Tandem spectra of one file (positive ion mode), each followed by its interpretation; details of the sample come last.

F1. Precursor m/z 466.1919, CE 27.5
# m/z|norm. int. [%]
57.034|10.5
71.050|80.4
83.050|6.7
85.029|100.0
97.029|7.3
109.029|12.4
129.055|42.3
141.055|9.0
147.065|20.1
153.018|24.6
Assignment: Likely formula C19H28O12 ([M+NH4]+, ion C19H32NO12+). Class: Organooxygen compounds.
Peak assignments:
  57.034: C3H5O+
  71.050: C4H7O+
  83.050: C5H7O+
  85.029: C4H5O2+
  97.029: C5H5O2+
  109.029: C6H5O2+
  129.055: C6H9O3+
  141.055: C7H9O3+
  147.065: C6H11O4+
  153.018: C7H5O4+

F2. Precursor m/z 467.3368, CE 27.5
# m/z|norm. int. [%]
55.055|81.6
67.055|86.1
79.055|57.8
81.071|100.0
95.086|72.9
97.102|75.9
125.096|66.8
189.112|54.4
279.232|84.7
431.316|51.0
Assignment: Ion formula C27H47O6+; adduct and structure open. Class: Fatty Acyls.
Peak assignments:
  55.055: C4H7+
  67.055: C5H7+
  79.055: C6H7+
  81.071: C6H9+
  95.086: C7H11+
  97.102: C7H13+
  125.096: C8H13O+
  189.112: C9H17O4+
  279.232: C18H31O2+ loss of C9H16O4
  431.316: C27H43O4+ loss of 2 H2O

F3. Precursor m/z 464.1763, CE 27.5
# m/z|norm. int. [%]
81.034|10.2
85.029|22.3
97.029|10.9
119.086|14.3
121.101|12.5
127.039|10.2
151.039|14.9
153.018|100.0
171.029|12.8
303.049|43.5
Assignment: Likely formula C19H26O12 ([M+NH4]+, ion C19H30NO12+).
Peak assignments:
  81.034: C5H5O+
  85.029: C4H5O2+
  97.029: C5H5O2+
  119.086: C9H11+
  121.101: C9H13+
  127.039: C6H7O3+
  151.039: C8H7O3+
  153.018: C7H5O4+
  171.029: C7H7O5+

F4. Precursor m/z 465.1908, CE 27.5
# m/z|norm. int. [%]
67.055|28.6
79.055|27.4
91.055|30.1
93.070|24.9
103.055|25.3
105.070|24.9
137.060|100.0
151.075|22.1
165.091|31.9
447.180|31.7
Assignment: Best ion formula, uncertain: C27H29O7+.
Peak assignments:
  67.055: C5H7+
  79.055: C6H7+
  91.055: C7H7+
  93.070: C7H9+
  103.055: C8H7+
  105.070: C8H9+
  137.060: C8H9O2+
  151.075: C9H11O2+
  165.091: C10H13O2+
  447.180: C27H27O6+ loss of H2O

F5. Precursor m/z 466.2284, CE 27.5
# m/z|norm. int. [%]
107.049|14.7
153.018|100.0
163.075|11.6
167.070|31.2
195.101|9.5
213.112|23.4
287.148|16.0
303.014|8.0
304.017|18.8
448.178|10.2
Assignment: Likely formula C20H32O11 ([M+NH4]+, ion C20H36NO11+).
Peak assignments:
  107.049: C7H7O+
  153.018: C7H5O4+
  163.075: C10H11O2+
  167.070: C9H11O3+
  195.101: C11H15O3+
  213.112: C11H17O4+
  287.148: C14H23O6+ loss of C6H13NO5

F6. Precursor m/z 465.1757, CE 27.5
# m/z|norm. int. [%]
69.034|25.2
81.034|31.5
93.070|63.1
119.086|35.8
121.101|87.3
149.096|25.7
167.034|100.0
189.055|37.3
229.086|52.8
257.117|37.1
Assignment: Likely formula C23H28O10 ([M+H]+, ion C23H29O10+).
Peak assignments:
  69.034: C4H5O+
  81.034: C5H5O+
  93.070: C7H9+
  119.086: C9H11+
  121.101: C9H13+
  149.096: C10H13O+
  167.034: C8H7O4+
  189.055: C11H9O3+
  229.086: C14H13O3+
  257.117: C16H17O3+

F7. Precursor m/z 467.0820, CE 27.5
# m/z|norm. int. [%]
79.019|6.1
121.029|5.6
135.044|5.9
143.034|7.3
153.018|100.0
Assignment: Ion formula C20H19O13+; adduct and structure open. Class: Benzene and substituted derivatives.
Peak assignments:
  79.019: C5H3O+
  121.029: C7H5O2+
  135.044: C8H7O2+
  143.034: C6H7O4+
  153.018: C7H5O4+

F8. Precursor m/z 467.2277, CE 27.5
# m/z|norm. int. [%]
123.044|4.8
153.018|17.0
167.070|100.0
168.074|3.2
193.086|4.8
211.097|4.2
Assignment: Ion formula C24H35O9+; adduct and structure open.
Peak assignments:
  123.044: C7H7O2+
  153.018: C7H5O4+
  167.070: C9H11O3+
  193.086: C11H13O3+
  211.097: C11H15O4+

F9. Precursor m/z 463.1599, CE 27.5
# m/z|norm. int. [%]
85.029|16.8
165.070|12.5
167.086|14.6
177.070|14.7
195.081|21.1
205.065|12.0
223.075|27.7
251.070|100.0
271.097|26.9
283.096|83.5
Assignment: Ion formula C23H27O10+; adduct and structure open.
Peak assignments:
  85.029: C4H5O2+
  165.070: C13H9+
  167.086: C13H11+
  177.070: C14H9+
  195.081: C14H11O+
  205.065: C15H9O+
  223.075: C15H11O2+
  251.070: C16H11O3+
  271.097: C16H15O4+ loss of C7H12O6
  283.096: C17H15O4+ loss of C6H12O6

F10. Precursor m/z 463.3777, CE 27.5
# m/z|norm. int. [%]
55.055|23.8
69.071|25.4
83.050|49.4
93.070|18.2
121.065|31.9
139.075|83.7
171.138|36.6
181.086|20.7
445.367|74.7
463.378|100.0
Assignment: Ion formula C29H51O4+; adduct and structure open.
Peak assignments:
  55.055: C4H7+
  69.071: C5H9+
  83.050: C5H7O+
  93.070: C7H9+
  121.065: C8H9O+
  139.075: C8H11O2+
  171.138: C10H19O2+
  181.086: C10H13O3+
  445.367: C29H49O3+ loss of H2O
  463.378: precursor

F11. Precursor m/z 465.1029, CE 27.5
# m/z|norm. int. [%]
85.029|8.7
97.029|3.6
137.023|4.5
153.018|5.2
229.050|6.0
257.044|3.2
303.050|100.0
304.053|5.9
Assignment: Level 2: Hyperoside | C21H20O12 | [M+H]+ | O=c1c(OC2OC(CO)C(O)C(O)C2O)c(-c2ccc(O)c(O)c2)oc2cc(O)cc(O)c12 Ambiguous: Isoquercitroside (O=c1c(OC2OC(C(O)CO)C(O)C2O)c(-c2ccc(O)c(O)c2)oc2cc(O)cc(O)c12) fits too. Compound class: Phenylpropanoids and polyketides > Flavonoids.
Peak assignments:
  85.029: C4H5O2+
  97.029: C5H5O2+
  137.023: C7H5O3+
  153.018: C7H5O4+
  229.050: C13H9O4+
  257.044: C14H9O5+
  303.050: C15H11O7+ loss of C6H10O5

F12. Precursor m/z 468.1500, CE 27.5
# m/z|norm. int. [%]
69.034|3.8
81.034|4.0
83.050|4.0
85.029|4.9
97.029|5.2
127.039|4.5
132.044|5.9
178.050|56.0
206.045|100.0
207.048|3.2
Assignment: Ion formula C21H26NO11+; adduct and structure open.
Peak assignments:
  81.034: C5H5O+
  83.050: C5H7O+
  85.029: C4H5O2+
  97.029: C5H5O2+
  127.039: C6H7O3+
  132.044: C8H6NO+
  178.050: C9H8NO3+
  206.045: C10H8NO4+

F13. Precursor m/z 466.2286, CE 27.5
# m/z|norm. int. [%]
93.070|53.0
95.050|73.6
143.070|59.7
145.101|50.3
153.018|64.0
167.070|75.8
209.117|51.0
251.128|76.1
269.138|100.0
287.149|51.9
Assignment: Likely formula C20H32O11 ([M+NH4]+, ion C20H36NO11+).
Peak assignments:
  93.070: C7H9+
  95.050: C6H7O+
  143.070: C7H11O3+
  145.101: C11H13+
  153.018: C7H5O4+
  167.070: C9H11O3+
  209.117: C12H17O3+
  251.128: C14H19O4+
  269.138: C14H21O5+ loss of C6H15NO6
  287.149: C14H23O6+ loss of C6H13NO5

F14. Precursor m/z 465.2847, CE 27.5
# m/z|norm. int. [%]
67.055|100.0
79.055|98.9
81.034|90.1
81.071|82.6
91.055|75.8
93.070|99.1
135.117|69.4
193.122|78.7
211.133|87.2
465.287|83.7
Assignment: Ion formula C26H41O7+; adduct and structure open.
Peak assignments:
  67.055: C5H7+
  79.055: C6H7+
  81.034: C5H5O+
  81.071: C6H9+
  91.055: C7H7+
  93.070: C7H9+
  135.117: C10H15+
  193.122: C12H17O2+
  211.133: C12H19O3+
  465.287: precursor

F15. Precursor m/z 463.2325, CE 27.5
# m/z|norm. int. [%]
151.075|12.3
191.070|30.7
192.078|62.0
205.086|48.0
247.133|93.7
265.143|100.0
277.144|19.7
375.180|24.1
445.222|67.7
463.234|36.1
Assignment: Ion formula C25H35O8+; adduct and structure open.
Peak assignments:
  151.075: C9H11O2+
  191.070: C11H11O3+
  192.078: C11H12O3+•
  205.086: C12H13O3+
  247.133: C15H19O3+
  265.143: C15H21O4+ loss of C10H14O4
  277.144: C16H21O4+ loss of C9H14O4
  375.180: C21H27O6+ loss of C4H8O2
  445.222: C25H33O7+ loss of H2O
  463.234: precursor

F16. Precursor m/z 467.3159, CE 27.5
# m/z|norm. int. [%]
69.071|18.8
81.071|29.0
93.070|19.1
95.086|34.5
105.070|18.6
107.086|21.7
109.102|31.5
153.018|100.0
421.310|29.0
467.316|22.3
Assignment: Ion formula C30H43O4+; adduct and structure open. Class: Prenol lipids.
Peak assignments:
  69.071: C5H9+
  81.071: C6H9+
  93.070: C7H9+
  95.086: C7H11+
  105.070: C8H9+
  107.086: C8H11+
  109.102: C8H13+
  153.018: C7H5O4+
  421.310: C29H41O2+ loss of CH2O2
  467.316: precursor

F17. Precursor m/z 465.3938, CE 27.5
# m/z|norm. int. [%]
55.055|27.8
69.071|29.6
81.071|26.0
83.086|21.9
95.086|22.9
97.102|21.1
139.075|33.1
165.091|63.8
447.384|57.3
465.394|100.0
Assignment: Ion formula C29H53O4+; adduct and structure open.
Peak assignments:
  55.055: C4H7+
  69.071: C5H9+
  81.071: C6H9+
  83.086: C6H11+
  95.086: C7H11+
  97.102: C7H13+
  139.075: C8H11O2+
  165.091: C10H13O2+
  447.384: C29H51O3+ loss of H2O
  465.394: precursor

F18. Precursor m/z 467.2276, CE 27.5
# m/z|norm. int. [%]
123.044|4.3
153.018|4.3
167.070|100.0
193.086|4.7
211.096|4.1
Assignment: Ion formula C24H35O9+; adduct and structure open.
Peak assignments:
  123.044: C7H7O2+
  153.018: C7H5O4+
  167.070: C9H11O3+
  193.086: C11H13O3+
  211.096: C11H15O4+

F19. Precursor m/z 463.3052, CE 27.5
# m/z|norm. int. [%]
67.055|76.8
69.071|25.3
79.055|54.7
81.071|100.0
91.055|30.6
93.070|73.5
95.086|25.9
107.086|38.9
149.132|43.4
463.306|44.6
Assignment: Ion formula C27H43O6+; adduct and structure open.
Peak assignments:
  67.055: C5H7+
  69.071: C5H9+
  79.055: C6H7+
  81.071: C6H9+
  91.055: C7H7+
  93.070: C7H9+
  95.086: C7H11+
  107.086: C8H11+
  149.132: C11H17+
  463.306: precursor

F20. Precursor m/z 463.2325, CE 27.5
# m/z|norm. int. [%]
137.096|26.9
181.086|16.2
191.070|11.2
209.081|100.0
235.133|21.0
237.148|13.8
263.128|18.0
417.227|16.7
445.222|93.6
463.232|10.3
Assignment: Likely formula C25H34O8 ([M+H]+, ion C25H35O8+).
Peak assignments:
  137.096: C9H13O+
  181.086: C10H13O3+
  191.070: C11H11O3+
  209.081: C11H13O4+
  235.133: C14H19O3+
  237.148: C14H21O3+
  263.128: C15H19O4+
  417.227: C24H33O6+ loss of CH2O2
  445.222: C25H33O7+ loss of H2O
  463.232: precursor

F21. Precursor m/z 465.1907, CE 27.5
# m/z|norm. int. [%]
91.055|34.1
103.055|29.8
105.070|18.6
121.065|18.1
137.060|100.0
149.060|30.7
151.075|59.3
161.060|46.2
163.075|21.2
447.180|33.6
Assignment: Best ion formula, uncertain: C27H29O7+.
Peak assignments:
  91.055: C7H7+
  103.055: C8H7+
  105.070: C8H9+
  121.065: C8H9O+
  137.060: C8H9O2+
  149.060: C9H9O2+
  151.075: C9H11O2+
  161.060: C10H9O2+
  163.075: C10H11O2+
  447.180: C27H27O6+ loss of H2O

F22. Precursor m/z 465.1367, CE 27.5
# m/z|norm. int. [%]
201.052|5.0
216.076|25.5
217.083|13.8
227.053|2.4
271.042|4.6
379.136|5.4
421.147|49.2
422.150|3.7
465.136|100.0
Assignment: Likely formula C20H26O11 ([M+Na]+, ion C20H26NaO11+).
Possible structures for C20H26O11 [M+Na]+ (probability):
  CC=Cc1cc(OC)c(OC2OC(COC(=O)CC(=O)O)C(O)C(O)C2O)c(OC)c1 (in silico) 18%
  other 82%
Peak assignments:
  201.052: C10H10NaO3+
  216.076: C11H13NaO3+•
  217.083: C11H14NaO3+
  227.053: C8H12NaO6+
  271.042: C9H12NaO8+ loss of C11H14O3
  379.136: C17H24NaO8+ loss of C3H2O3
  421.147: C19H26NaO9+ loss of CO2
  465.136: precursor

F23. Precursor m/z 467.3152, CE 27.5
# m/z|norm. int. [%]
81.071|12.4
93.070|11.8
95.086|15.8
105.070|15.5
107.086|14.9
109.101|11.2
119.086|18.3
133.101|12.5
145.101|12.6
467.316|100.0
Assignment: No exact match. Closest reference: enoxolone, CC1(C(=O)O)CCC2(C)CCC3(C)C(=CC(=O)C4C5(C)CCC(O)C(C)(C)C5CCC43C)C2C1 ([M+H-H2O]+ 453.3363), shifted by +13.9793 (+O -H2). That gives C30H43O4+. Suggests CH2 oxidized to a carbonyl. Treat the relationship as a lead only.
Peak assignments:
  81.071: C6H9+
  93.070: C7H9+
  95.086: C7H11+
  105.070: C8H9+
  107.086: C8H11+
  109.101: C8H13+
  119.086: C9H11+
  133.101: C10H13+
  145.101: C11H13+
  467.316: precursor

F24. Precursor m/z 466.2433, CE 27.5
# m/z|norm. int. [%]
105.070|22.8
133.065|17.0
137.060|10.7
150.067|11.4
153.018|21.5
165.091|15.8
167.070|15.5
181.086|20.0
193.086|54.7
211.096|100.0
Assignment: Likely formula C24H32O8 ([M+NH4]+, ion C24H36NO8+).
Peak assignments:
  105.070: C8H9+
  133.065: C9H9O+
  137.060: C8H9O2+
  150.067: C9H10O2+•
  153.018: C7H5O4+
  165.091: C10H13O2+
  167.070: C9H11O3+
  181.086: C10H13O3+
  193.086: C11H13O3+
  211.096: C11H15O4+

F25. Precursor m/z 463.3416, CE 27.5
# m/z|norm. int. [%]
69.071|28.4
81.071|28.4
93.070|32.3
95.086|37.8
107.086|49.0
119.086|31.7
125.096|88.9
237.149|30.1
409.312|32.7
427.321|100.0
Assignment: Ion formula C28H47O5+; adduct and structure open.
Possible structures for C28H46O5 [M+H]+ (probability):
  CCC(O)C(C)C1OC1CC(C)C=CC=C(C)C1OC(=O)CC(O)CCC(C)CC=CC1C 4%
  Not named, CCC(O)C(C)C=CCC(C)C=CC=C(C)C1OC(=O)CC(O)CCC(C)C(O)C=CC1C 4%
  CCCC(C)C1OC1CC(C)C=CC=C(C)C1OC(=O)C(O)(O)CCCC(C)CC=CC1C 3%
  Pestalpolyol G, CC=C(C)C(O)C(C)C=C(C)C(O)C(C)C=C(C)C(O)C(C)C=C(C)C(=O)C(C)C(=O)CC 3%
  CCCC(C)C1OC1CC(C)C=CC=C(C)C1OC(=O)CC(O)CCC(C)(O)CC=CC1C 3%
  other 83%
Peak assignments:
  69.071: C5H9+
  81.071: C6H9+
  93.070: C7H9+
  95.086: C7H11+
  107.086: C8H11+
  119.086: C9H11+
  125.096: C8H13O+
  237.149: C14H21O3+
  409.312: C28H41O2+ loss of 3 H2O
  427.321: C28H43O3+ loss of 2 H2O

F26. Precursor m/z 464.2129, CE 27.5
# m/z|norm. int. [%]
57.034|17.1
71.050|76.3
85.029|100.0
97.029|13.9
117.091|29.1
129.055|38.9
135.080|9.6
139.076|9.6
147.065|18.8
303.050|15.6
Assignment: Likely formula C20H30O11 ([M+NH4]+, ion C20H34NO11+).
Possible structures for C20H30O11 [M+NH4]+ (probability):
  crosatoside B, CC1OC(OC2C(OCCc3ccc(O)cc3)OC(CO)C(O)C2O)C(O)C(O)C1O 7%
  CC1OC(OCC2OC(Oc3ccc(CCO)cc3)C(O)C(O)C2O)C(O)C(O)C1O 4%
  other 89%
Peak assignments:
  57.034: C3H5O+
  71.050: C4H7O+
  85.029: C4H5O2+
  97.029: C5H5O2+
  117.091: C6H13O2+
  129.055: C6H9O3+
  135.080: C9H11O+
  139.076: C8H11O2+
  147.065: C6H11O4+

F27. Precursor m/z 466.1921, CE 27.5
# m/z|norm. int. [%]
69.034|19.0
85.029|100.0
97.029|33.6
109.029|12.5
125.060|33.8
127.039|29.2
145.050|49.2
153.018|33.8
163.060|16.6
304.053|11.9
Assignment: Likely formula C19H28O12 ([M+NH4]+, ion C19H32NO12+). Class: Organooxygen compounds.
Peak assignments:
  69.034: C4H5O+
  85.029: C4H5O2+
  97.029: C5H5O2+
  109.029: C6H5O2+
  125.060: C7H9O2+
  127.039: C6H7O3+
  145.050: C6H9O4+
  153.018: C7H5O4+
  163.060: C6H11O5+

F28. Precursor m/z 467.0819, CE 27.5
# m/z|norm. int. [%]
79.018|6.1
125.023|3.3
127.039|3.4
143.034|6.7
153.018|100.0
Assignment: Ion formula C20H19O13+; adduct and structure open. Class: Benzene and substituted derivatives.
Peak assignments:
  79.018: C5H3O+
  143.034: C6H7O4+
  153.018: C7H5O4+

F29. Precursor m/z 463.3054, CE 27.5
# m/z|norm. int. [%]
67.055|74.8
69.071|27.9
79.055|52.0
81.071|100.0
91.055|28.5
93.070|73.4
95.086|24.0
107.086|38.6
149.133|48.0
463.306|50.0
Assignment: Ion formula C27H43O6+; adduct and structure open.
Peak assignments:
  67.055: C5H7+
  69.071: C5H9+
  79.055: C6H7+
  81.071: C6H9+
  91.055: C7H7+
  93.070: C7H9+
  95.086: C7H11+
  107.086: C8H11+
  149.133: C11H17+
  463.306: precursor

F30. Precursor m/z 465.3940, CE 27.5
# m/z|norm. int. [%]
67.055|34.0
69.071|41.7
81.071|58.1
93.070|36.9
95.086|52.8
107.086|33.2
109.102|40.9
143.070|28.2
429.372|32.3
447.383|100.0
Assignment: Best ion formula, uncertain: C29H53O4+.
Peak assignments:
  67.055: C5H7+
  69.071: C5H9+
  81.071: C6H9+
  93.070: C7H9+
  95.086: C7H11+
  107.086: C8H11+
  109.102: C8H13+
  143.070: C7H11O3+
  429.372: C29H49O2+ loss of 2 H2O
  447.383: C29H51O3+ loss of H2O

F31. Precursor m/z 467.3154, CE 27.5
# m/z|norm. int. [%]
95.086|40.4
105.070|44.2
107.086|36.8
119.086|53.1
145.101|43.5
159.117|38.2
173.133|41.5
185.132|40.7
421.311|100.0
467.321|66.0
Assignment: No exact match. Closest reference: Asiatic Acid, CC1CCC2(C(=O)O)CCC3(C)C(=CCC4C5(C)CC(O)C(O)C(C)(CO)C5CCC43C)C2C1C ([M+H-H2O]+ 471.3469), shifted by -4.0313 (-H4). That gives C30H43O4+. Treat the relationship as a lead only.
Peak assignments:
  95.086: C7H11+
  105.070: C8H9+
  107.086: C8H11+
  119.086: C9H11+
  145.101: C11H13+
  159.117: C12H15+
  173.133: C13H17+
  185.132: C14H17+
  421.311: C29H41O2+ loss of CH2O2
  467.321: precursor

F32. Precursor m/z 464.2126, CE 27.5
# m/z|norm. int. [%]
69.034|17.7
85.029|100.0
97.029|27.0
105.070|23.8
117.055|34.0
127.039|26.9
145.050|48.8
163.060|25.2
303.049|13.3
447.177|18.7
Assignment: Likely formula C20H30O11 ([M+NH4]+, ion C20H34NO11+). Class: Organooxygen compounds.
Possible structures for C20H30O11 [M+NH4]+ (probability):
  OCC1OC(OCC2OC(OCCc3ccccc3)C(O)C(O)C2O)C(O)C(O)C1O 13%
  Phenethyl sophoroside, OCC1OC(OC2C(OCCc3ccccc3)OC(CO)C(O)C2O)C(O)C(O)C1O 7%
  other 80%
Peak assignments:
  69.034: C4H5O+
  85.029: C4H5O2+
  97.029: C5H5O2+
  105.070: C8H9+
  117.055: C5H9O3+
  127.039: C6H7O3+
  145.050: C6H9O4+
  163.060: C6H11O5+

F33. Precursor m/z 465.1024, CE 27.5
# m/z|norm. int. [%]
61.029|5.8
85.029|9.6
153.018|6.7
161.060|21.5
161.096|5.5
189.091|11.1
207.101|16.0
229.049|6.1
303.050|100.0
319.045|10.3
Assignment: Formula C21H20O12, ion [M+H]+. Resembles Hyperoside (O=c1c(OC2OC(CO)C(O)C(O)C2O)c(-c2ccc(O)c(O)c2)oc2cc(O)cc(O)c12) but not peak for peak; possibly an isomer. The isomer Isoquercitroside (O=c1c(OC2OC(C(O)CO)C(O)C2O)c(-c2ccc(O)c(O)c2)oc2cc(O)cc(O)c12) fits about as well. (Flavonoids).
Peak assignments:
  61.029: C2H5O2+
  85.029: C4H5O2+
  153.018: C7H5O4+
  229.049: C13H9O4+
  303.050: C15H11O7+ loss of C6H10O5

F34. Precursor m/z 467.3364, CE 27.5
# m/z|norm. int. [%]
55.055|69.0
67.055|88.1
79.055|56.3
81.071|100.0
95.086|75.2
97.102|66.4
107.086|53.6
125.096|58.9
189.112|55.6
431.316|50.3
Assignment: Ion formula C27H47O6+; adduct and structure open. Class: Fatty Acyls.
Peak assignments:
  55.055: C4H7+
  67.055: C5H7+
  79.055: C6H7+
  81.071: C6H9+
  95.086: C7H11+
  97.102: C7H13+
  107.086: C8H11+
  125.096: C8H13O+
  189.112: C9H17O4+
  431.316: C27H43O4+ loss of 2 H2O

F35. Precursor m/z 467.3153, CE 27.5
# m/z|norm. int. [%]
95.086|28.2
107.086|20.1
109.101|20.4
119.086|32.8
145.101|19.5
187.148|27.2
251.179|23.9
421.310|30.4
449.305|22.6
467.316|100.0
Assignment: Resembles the [M+H-H2O]+ spectrum of enoxolone (CC1(C(=O)O)CCC2(C)CCC3(C)C(=CC(=O)C4C5(C)CCC(O)C(C)(C)C5CCC43C)C2C1, m/z 453.3363); the precursor differs by +O -H2. Ion formula C30H43O4+. The link is tentative.
Peak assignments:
  95.086: C7H11+
  107.086: C8H11+
  109.101: C8H13+
  119.086: C9H11+
  145.101: C11H13+
  187.148: C14H19+
  421.310: C29H41O2+ loss of CH2O2
  449.305: C30H41O3+ loss of H2O
  467.316: precursor

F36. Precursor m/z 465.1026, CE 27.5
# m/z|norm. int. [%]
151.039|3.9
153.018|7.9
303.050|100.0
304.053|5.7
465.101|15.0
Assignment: Ion formula C21H21O12+; adduct and structure open. Class: Flavonoids.
Peak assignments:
  153.018: C7H5O4+
  303.050: C15H11O7+ loss of C6H10O5
  465.101: precursor

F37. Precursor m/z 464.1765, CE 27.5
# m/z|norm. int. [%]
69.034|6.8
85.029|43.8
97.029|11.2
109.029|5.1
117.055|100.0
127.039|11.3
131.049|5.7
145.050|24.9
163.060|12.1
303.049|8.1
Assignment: Likely formula C19H26O12 ([M+NH4]+, ion C19H30NO12+).
Peak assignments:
  69.034: C4H5O+
  85.029: C4H5O2+
  97.029: C5H5O2+
  109.029: C6H5O2+
  117.055: C5H9O3+
  127.039: C6H7O3+
  131.049: C9H7O+
  145.050: C6H9O4+
  163.060: C6H11O5+

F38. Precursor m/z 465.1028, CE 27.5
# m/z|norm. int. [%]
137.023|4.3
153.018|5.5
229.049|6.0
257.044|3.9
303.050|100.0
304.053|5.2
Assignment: Ion formula C21H21O12+; adduct and structure open. Class: Flavonoids.
Peak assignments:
  137.023: C7H5O3+
  153.018: C7H5O4+
  229.049: C13H9O4+
  303.050: C15H11O7+ loss of C6H10O5

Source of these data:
Organism listed for the study: Callistemon rigidus
Acquired on: Q Exactive
Project: Reference metabolome of Callistemon rigidus, several tissues, redundant spectra removed
